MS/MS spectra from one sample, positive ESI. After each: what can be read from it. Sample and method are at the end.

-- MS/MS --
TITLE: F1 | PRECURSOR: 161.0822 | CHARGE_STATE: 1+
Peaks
120.056:999 C6H6N3+ loss of C2H3N
161.083:939 C8H9N4+ (precursor)
93.045:721 C5H5N2+ loss of C3H4N2
121.064:292 C6H7N3+•
134.072:285 C7H8N3+ loss of HCN
96.045:254
119.061:244 C7H7N2+ loss of CH2N2
95.061:170 C5H7N2+ loss of C3H2N2
79.030:140 C4H3N2+ loss of C4H6N2
92.050:123 C6H6N+ loss of C2H3N3
111.056:111
136.051:66
108.056:61 C5H6N3+ loss of C3H3N
94.053:48
Annotation: Composition C8H9N4+; not identified further. Confidence 1.00. Retention 9 s.

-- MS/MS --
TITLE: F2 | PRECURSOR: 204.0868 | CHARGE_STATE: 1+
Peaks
138.055:999 C7H8NO2+ loss of CH6O3
126.055:464 C6H8NO2+ loss of C2H6O3
144.066:421 C6H10NO3+ loss of C2H4O2
84.045:209 C4H6NO+ loss of C4H8O4
96.045:152 C5H6NO+ loss of C3H8O4
98.061:143 C5H8NO+ loss of C3H6O4
168.066:117 C8H10NO3+ loss of 2 H2O
186.076:86 C8H12NO4+ loss of H2O
97.029:64 C5H5O2+ loss of C3H9NO3
128.951:62
109.029:49 C6H5O2+ loss of C2H9NO3
127.039:47 C6H7O3+ loss of C2H7NO2
Annotation: Composition C8H14NO5+; not identified further. Likely class: Organooxygen compounds. Possibly formed in the source. Confidence 1.00. Retention 38 s.

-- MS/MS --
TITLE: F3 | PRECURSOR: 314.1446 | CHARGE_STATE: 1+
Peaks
97.029:999 C5H5O2+
115.039:678 C5H7O3+ loss of C6H17NO6
133.050:262 C5H9O4+ loss of C6H15NO5
211.060:257 C10H11O5+ loss of CH13NO4
85.029:222 C4H5O2+
229.071:209 C10H13O6+ loss of CH11NO3
87.045:94 C4H7O2+
247.083:68 C10H15O7+ loss of CH9NO2
165.076:58 C6H13O5+ loss of C5H11NO4
265.091:54
103.040:41 C4H7O3+
Annotation: Ion C11H24NO9+, likely [M+NH4]+ of C11H20O9; structure open. Confidence 0.96. Retention 39 s.

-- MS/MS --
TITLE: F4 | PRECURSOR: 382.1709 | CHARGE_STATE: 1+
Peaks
138.055:999 C7H8NO2+
144.066:578 C6H10NO3+
186.076:576 C8H12NO4+ loss of C7H16O6
204.087:525 C8H14NO5+ loss of C7H14O5
126.055:429 C6H8NO2+
168.066:285 C8H10NO3+
98.061:114 C5H8NO+
96.045:97 C5H6NO+
84.045:86 C4H6NO+
127.039:46 C6H7O3+
270.098:45 C12H16NO6+ loss of C3H12O4
97.029:43 C5H5O2+
Annotation: Ion C15H28NO10+, likely [M+H]+ of C15H27NO10; structure open. Likely class: Organooxygen compounds. Confidence 0.99. Retention 57 s.

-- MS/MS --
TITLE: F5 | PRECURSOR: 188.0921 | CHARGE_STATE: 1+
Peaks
84.045:999 C4H6NO+ loss of C4H8O3
83.050:557 C5H7O+ loss of C3H7NO3
128.071:527 C6H10NO2+ loss of C2H4O2
111.044:464 C6H7O2+ loss of C2H7NO2
170.081:336 C8H12NO3+ loss of H2O
126.055:305 C6H8NO2+ loss of C2H6O2
85.029:225 C4H5O2+ loss of C4H9NO2
110.060:210 C6H8NO+ loss of C2H6O3
188.092:153 C8H14NO4+ (precursor)
86.061:132 C4H8NO+ loss of C4H6O3
82.066:97 C5H8N+ loss of C3H6O4
129.055:97 C6H9O3+ loss of C2H5NO
152.071:80 C8H10NO2+ loss of 2 H2O
98.061:70 C5H8NO+ loss of C3H6O3
Annotation: Composition C8H14NO4+; not identified further. Confidence 1.00. Retention 58 s.

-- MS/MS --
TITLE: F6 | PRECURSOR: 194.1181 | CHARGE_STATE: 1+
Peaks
194.118:999 C11H16NO2+ (precursor)
135.044:590 C8H7O2+ loss of C3H9N
107.049:58 C7H7O+ loss of C4H9NO
Annotation: Composition C11H16NO2+; not identified further. Confidence 0.99. Retention 58 s.

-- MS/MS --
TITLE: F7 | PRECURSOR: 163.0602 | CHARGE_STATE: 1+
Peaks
103.040:999 C4H7O3+ loss of C2H4O2
113.024:483 C5H5O3+ loss of CH6O2
85.029:104 C4H5O2+ loss of C2H6O3
139.982:87
Annotation: Composition C6H11O5+; not identified further. Confidence 1.00. Retention 103 s.

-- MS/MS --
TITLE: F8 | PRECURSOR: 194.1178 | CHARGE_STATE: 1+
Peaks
194.118:999 C11H16NO2+ (precursor)
135.044:595 C8H7O2+ loss of C3H9N
107.050:52 C7H7O+ loss of C4H9NO
Annotation: Composition C11H16NO2+; not identified further. Confidence 1.00. Retention 124 s.
Possible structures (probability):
- (4-carboxyphenyl)methyl-trimethylazanium, C[N+](C)(C)Cc1ccc(C(=O)O)cc1 as [M]+ (14%)
- 2-phenyl-2-(trimethylazaniumyl)acetate, C[N+](C)(C)C(C(=O)[O-])c1ccccc1 as [M+H]+ (3%)
- C[N+](C)(C)CC(=O)c1ccc(O)cc1 as [M]+ (in silico) (3%)
- not listed (80%)

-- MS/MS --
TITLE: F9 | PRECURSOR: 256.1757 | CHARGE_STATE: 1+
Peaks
89.060:999 C4H9O2+ (*CCOCCO)
239.149:686 C10H23O6+ loss of NH3
133.086:659 C6H13O3+ (*CCOCCOCCO)
177.112:96 C8H17O4+ (*CCOCCOCCOCCO)
151.097:65 C6H15O4+ (*OCCOCCOCCO)
Annotation: [M+NH4]+ of C10H22O6: pentaethylene glycol, OCCOCCOCCOCCOCCO. Confidence 0.91. Retention 137 s.
Possible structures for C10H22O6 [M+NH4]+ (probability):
- pentaethylene glycol, OCCOCCOCCOCCOCCO (91%)
- not listed (9%)

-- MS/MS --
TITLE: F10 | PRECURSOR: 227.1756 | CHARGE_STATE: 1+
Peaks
227.176:999 C12H23N2O2+ (precursor)
96.081:231 C6H10N+ loss of C6H13NO2
209.165:219 C12H21N2O+ loss of H2O
114.092:122 C6H12NO+ loss of C6H11NO
113.108:43 C6H13N2+ loss of C6H10O2
208.943:39
185.928:27
203.939:22
79.055:19 C6H7+ loss of C6H16N2O2
163.076:15
149.060:15
126.055:14 C6H8NO2+ loss of C6H15N
167.070:13
121.065:11 C8H9O+ loss of C4H14N2O
Annotation: Composition C12H23N2O2+; not identified further. Confidence 0.99. Retention 138 s.

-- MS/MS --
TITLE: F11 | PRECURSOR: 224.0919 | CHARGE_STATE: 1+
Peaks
224.092:999 C11H14NO4+ (precursor)
192.066:727 C10H10NO3+ loss of CH4O
164.071:131 C9H10NO2+ loss of C2H4O2
210.076:103 C10H12NO4+ loss of CH2
206.081:78 C11H12NO3+ loss of H2O
174.055:67 C10H8NO2+ loss of CH6O2
163.063:50
136.076:34 C8H10NO+ loss of C3H4O3
Annotation: Ion C11H14NO4+, likely [M+H]+ of C11H13NO4; structure open. Confidence 0.78. Retention 140 s.

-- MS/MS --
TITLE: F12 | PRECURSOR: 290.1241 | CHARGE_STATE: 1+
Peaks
138.055:999 C7H8NO2+ loss of C5H12O5
144.066:193 C6H10NO3+ loss of C6H10O4
126.055:150 C6H8NO2+ loss of C6H12O5
168.066:124 C8H10NO3+ loss of C4H10O4
186.076:95 C8H12NO4+ loss of C4H8O3
96.045:62 C5H6NO+ loss of C7H14O6
98.061:53 C5H8NO+ loss of C7H12O6
84.045:44 C4H6NO+
Annotation: Composition C12H20NO7+; not identified further. Confidence 1.00. Retention 145 s.
Possible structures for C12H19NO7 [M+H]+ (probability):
- C=C(C)C(=O)OC1OC(CO)C(O)C(O)C1NC(C)=O (13%)
- CC(=O)N(C(=O)C1CC1)C1C(O)OC(CO)C(O)C1O (in silico) (4%)
- C=C(C)C(=O)OCC1OC(O)C(NC(C)=O)C(O)C1O (3%)
- not listed (80%)

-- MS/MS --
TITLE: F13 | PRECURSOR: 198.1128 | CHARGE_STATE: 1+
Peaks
156.102:999 C8H14NO2+ loss of C2H2O
124.076:486 C7H10NO+ loss of C3H6O2
139.075:109 C8H11O2+ loss of C2H5NO
138.091:91 C8H12NO+ loss of C2H4O2
96.081:86 C6H10N+ loss of C4H6O3
157.086:76 C8H13O3+ loss of C2H3N
198.112:65 C10H16NO3+ (precursor)
125.060:57 C7H9O2+ loss of C3H7NO
126.956:41
Annotation: Composition C10H16NO3+; not identified further. Confidence 1.00. Retention 147 s.

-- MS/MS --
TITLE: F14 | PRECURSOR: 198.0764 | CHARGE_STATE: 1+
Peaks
124.040:999 C6H6NO2+ loss of C3H6O2
166.050:569 C8H8NO3+ loss of CH4O
184.061:475 C8H10NO4+ loss of CH2
156.066:304 C7H10NO3+ loss of C2H2O
198.076:231 C9H12NO4+ (precursor)
142.050:103 C6H8NO3+ loss of C3H4O
138.055:102 C7H8NO2+ loss of C2H4O2
Annotation: Composition C9H12NO4+; not identified further. Confidence 1.00. Retention 150 s.

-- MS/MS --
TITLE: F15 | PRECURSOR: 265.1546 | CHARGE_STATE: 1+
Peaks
265.155:999 C14H21N2O3+ (precursor)
247.145:852 C14H19N2O2+ loss of H2O
247.108:485
229.098:412
219.150:255 C13H19N2O+ loss of CH2O2
229.132:103
Annotation: Composition C14H21N2O3+; not identified further. Confidence 0.99. Retention 151 s.

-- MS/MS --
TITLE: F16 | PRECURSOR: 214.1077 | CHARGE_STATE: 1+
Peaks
140.071:999 C7H10NO2+ loss of C3H6O2
214.108:588 C10H16NO4+ (precursor)
122.060:514 C7H8NO+ loss of C3H8O3
154.086:322 C8H12NO2+ loss of C2H4O2
136.076:266 C8H10NO+ loss of C2H6O3
182.081:251 C9H12NO3+ loss of CH4O
196.097:197 C10H14NO3+ loss of H2O
164.071:75 C9H10NO2+ loss of CH6O2
94.066:69 C6H8N+ loss of C4H8O4
110.061:66 C6H8NO+ loss of C4H8O3
108.081:52 C7H10N+ loss of C3H6O4
169.086:47 C9H13O3+ loss of CH3NO
165.055:44 C9H9O3+ loss of CH7NO
Annotation: Ion C10H16NO4+, likely [M+H]+ of C10H15NO4; structure open. Confidence 0.89. Retention 153 s.

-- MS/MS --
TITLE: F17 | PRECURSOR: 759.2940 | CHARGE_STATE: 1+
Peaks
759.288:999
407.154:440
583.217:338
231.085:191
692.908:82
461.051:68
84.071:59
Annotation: Unknown. Retention 158 s.

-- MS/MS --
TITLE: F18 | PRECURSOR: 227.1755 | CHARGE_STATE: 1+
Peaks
100.113:999 C6H14N+ loss of C6H9NO2
227.176:415 C12H23N2O2+ (precursor)
209.165:309 C12H21N2O+ loss of H2O
83.086:41 C6H11+ loss of C6H12N2O2
Annotation: Composition C12H23N2O2+; not identified further. Confidence 1.00. Retention 159 s.

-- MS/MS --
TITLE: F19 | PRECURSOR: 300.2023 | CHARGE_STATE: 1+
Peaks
89.060:999 C4H9O2+ (*CCOCCO)
133.086:593 C6H13O3+ (*CCOCCOCCO)
283.176:454 C12H27O7+ loss of NH3
177.112:161
Annotation: [M+NH4]+ of C12H26O7: Hexaethylene glycol, OCCOCCOCCOCCOCCOCCO. Likely class: Organooxygen compounds. Confidence 0.95. Retention 160 s.
Possible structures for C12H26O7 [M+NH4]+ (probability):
- Hexaethylene glycol, OCCOCCOCCOCCOCCOCCO (95%)
- not listed (5%)

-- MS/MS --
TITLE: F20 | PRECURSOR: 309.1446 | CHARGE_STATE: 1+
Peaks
309.145:999 C15H21N2O5+ (precursor)
249.124:664 C13H17N2O3+ loss of C2H4O2
277.119:141 C14H17N2O4+ loss of CH4O
291.134:89 C15H19N2O4+ loss of H2O
217.098:64 C12H13N2O2+ loss of C3H8O3
152.071:46 C8H10NO2+ loss of C7H11NO3
291.097:29
Annotation: Ion C15H21N2O5+, likely [M+H]+ of C15H20N2O5; structure open. Confidence 0.72. Retention 162 s.

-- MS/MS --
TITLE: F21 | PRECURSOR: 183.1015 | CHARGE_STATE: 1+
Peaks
99.045:999 C5H7O2+ loss of C5H8O
125.060:544 C7H9O2+ loss of C3H6O
165.091:528 C10H13O2+ loss of H2O
123.081:525 C8H11O+ loss of C2H4O2
137.096:473 C9H13O+ loss of CH2O2
183.101:440 C10H15O3+ (precursor)
124.076:415
95.086:317 C7H11+ loss of C3H4O3
155.107:277 C9H15O2+ loss of CO
93.070:206 C7H9+ loss of C3H6O3
97.065:197 C6H9O+ loss of C4H6O2
127.076:196 C7H11O2+ loss of C3H4O
119.086:179 C9H11+ loss of CH2O2 + H2O
109.102:150 C8H13+ loss of C2H2O3
Annotation: Composition C10H15O3+; not identified further. Confidence 1.00. Retention 163 s.

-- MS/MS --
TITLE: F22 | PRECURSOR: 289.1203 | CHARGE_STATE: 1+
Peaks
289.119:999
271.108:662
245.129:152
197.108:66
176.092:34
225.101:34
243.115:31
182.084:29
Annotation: No confident match or formula. Retention 164 s.

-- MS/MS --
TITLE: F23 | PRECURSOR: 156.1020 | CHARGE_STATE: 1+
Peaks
111.081:999 C7H11O+ loss of CH3NO
83.086:936 C6H11+ loss of C2H3NO2
139.076:539 C8H11O2+ loss of NH3
156.102:407 C8H14NO2+ (precursor)
93.070:359 C7H9+ loss of CH5NO2
110.097:326 C7H12N+ loss of CH2O2
128.107:310 C7H14NO+ loss of CO
86.097:260 C5H12N+ loss of C3H2O2
138.092:258 C8H12NO+ loss of H2O
95.086:216 C7H11+ loss of CH3NO2
121.065:170 C8H9O+ loss of H2O + NH3
97.065:152 C6H9O+ loss of C2H5NO
79.055:101 C6H7+ loss of C2H7NO2
124.076:76 C7H10NO+ loss of CH4O
Annotation: Composition C8H14NO2+; not identified further. Confidence 1.00. Retention 165 s.

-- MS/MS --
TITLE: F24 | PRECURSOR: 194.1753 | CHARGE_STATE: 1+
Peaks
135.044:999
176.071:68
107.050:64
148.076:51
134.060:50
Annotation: No annotation. Retention 165 s.

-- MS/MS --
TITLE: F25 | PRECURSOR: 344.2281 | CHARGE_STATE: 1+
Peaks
89.060:999 C4H9O2+ (*CCOCCO)
133.086:711 C6H13O3+ (*CCOCCOCCO)
327.202:342 C14H31O8+ loss of NH3
177.112:174 C8H17O4+ (*CCOCCOCCOCCO)
Annotation: [M+NH4]+ of C14H30O8: heptaethylene glycol, OCCOCCOCCOCCOCCOCCOCCO. Likely class: Organooxygen compounds. Confidence 0.96. Retention 169 s.
Possible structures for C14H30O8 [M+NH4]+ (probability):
- heptaethylene glycol, OCCOCCOCCOCCOCCOCCOCCO (96%)
- not listed (4%)

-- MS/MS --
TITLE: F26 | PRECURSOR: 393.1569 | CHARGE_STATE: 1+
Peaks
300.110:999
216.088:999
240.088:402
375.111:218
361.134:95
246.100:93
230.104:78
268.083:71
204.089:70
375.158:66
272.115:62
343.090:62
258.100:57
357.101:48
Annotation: Unknown. Retention 173 s.

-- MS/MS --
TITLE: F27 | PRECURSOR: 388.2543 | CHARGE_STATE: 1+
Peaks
89.060:999 C4H9O2+ (*CCOCCO)
133.086:676 C6H13O3+ (*CCOCCOCCO)
371.228:251 C16H35O9+ loss of NH3
177.112:191 C8H17O4+ (*CCOCCOCCOCCO)
87.045:45 C4H7O2+
Annotation: [M+NH4]+ of C16H34O9: Octaethylene glycol, OCCOCCOCCOCCOCCOCCOCCOCCO. Likely class: Organooxygen compounds. Confidence 0.91. Retention 176 s.
Possible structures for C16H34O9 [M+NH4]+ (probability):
- Octaethylene glycol, OCCOCCOCCOCCOCCOCCOCCOCCO (91%)
- not listed (9%)

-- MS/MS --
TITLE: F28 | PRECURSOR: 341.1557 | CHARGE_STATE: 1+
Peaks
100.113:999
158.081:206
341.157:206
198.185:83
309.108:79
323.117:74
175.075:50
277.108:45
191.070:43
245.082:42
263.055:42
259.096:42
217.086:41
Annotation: No annotation. Retention 176 s.

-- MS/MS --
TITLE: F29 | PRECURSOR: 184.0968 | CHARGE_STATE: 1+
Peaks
110.061:999 C6H8NO+ loss of C3H6O2
184.097:549 C9H14NO3+ (precursor)
152.071:521 C8H10NO2+ loss of CH4O
124.076:517 C7H10NO+ loss of C2H4O2
96.081:80 C6H10N+ loss of C3H4O3
134.060:70 C8H8NO+ loss of CH6O2
166.086:60
106.066:49 C7H8N+ loss of C2H6O3
79.055:46 C6H7+ loss of C3H7NO3
156.102:43 C8H14NO2+ loss of CO
Annotation: Ion C9H14NO3+, likely [M+H]+ of C9H13NO3; structure open. Confidence 0.82. Retention 178 s.

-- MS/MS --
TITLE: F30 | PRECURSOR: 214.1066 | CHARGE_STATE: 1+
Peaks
182.081:999 C9H12NO3+ loss of CH4O
154.086:591 C8H12NO2+ loss of C2H4O2
139.076:322 C8H11O2+ loss of C2H5NO2
169.086:301 C9H13O3+ loss of CH3NO
109.065:205 C7H9O+ loss of C3H7NO3
164.071:153 C9H10NO2+ loss of CH6O2
197.081:149 C10H13O4+ loss of NH3
137.060:109 C8H9O2+ loss of C2H7NO2
214.109:102 C10H16NO4+ (precursor)
138.092:83 C8H12NO+ loss of C2H4O3
111.081:81 C7H11O+ loss of C3H5NO3
196.096:80
95.050:69 C6H7O+ loss of C4H9NO3
127.076:66 C7H11O2+ loss of C3H5NO2
Annotation: Composition C10H16NO4+; not identified further. Confidence 1.00. Retention 181 s.

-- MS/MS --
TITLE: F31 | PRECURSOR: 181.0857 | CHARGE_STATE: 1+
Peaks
181.086:999 C10H13O3+ (precursor)
135.081:670 C9H11O+ loss of CH2O2
163.075:565 C10H11O2+ loss of H2O
121.101:413
93.070:383 C7H9+ loss of C3H4O3
121.065:378 C8H9O+ loss of C2H4O2
95.050:343 C6H7O+ loss of C4H6O2
149.060:334 C9H9O2+ loss of CH4O
99.045:329 C5H7O2+ loss of C5H6O
107.086:291 C8H11+ loss of C2H2O3
153.091:263 C9H13O2+ loss of CO
153.055:220 C8H9O3+ loss of C2H4
139.076:197 C8H11O2+ loss of C2H2O
111.081:190 C7H11O+ loss of C3H2O2
Annotation: Composition C10H13O3+; not identified further. Possibly formed in the source. Confidence 1.00. Retention 186 s.

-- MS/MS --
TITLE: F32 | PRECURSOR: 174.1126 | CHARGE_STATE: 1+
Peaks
174.113:999 C8H16NO3+ (precursor)
130.123:844 C7H16NO+ loss of CO2
112.113:360 C7H14N+ loss of CH2O3
114.092:81 C6H12NO+ loss of C2H4O2
95.086:70 C7H11+ loss of CH5NO3
86.097:63 C5H12N+ loss of C3H4O3
130.967:56
84.082:55 C5H10N+ loss of C3H6O3
148.977:47
132.102:35 C6H14NO2+ loss of C2H2O
Annotation: Composition C8H16NO3+; not identified further. Possibly formed in the source. Confidence 1.00. Retention 188 s.

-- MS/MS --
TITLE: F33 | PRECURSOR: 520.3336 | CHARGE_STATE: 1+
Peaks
89.060:999 C4H9O2+ (*CCOCCO)
133.086:731 C6H13O3+ (*CCOCCOCCO)
177.113:209 C8H17O4+ (*CCOCCOCCOCCO)
503.307:92 C22H47O12+ loss of NH3
87.045:88 C4H7O2+
131.071:44 C6H11O3+
Annotation: Neutral formula C22H46O12 ([M+NH4]+); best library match undecaethylene glycol, SMILES OCCOCCOCCOCCOCCOCCOCCOCCOCCOCCOCCO. Retention 191 s.

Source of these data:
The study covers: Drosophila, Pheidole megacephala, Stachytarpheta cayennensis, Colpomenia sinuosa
Instrument: Q Exactive
Preparation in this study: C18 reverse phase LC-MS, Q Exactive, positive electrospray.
This injection: latitude and longitude as deposited: 21.62 N, 158.01 W; method: C18 reverse phase, positive mode, Q Exactive; material: seawater dissolved organic matter; extract: methanol (100%)
Title: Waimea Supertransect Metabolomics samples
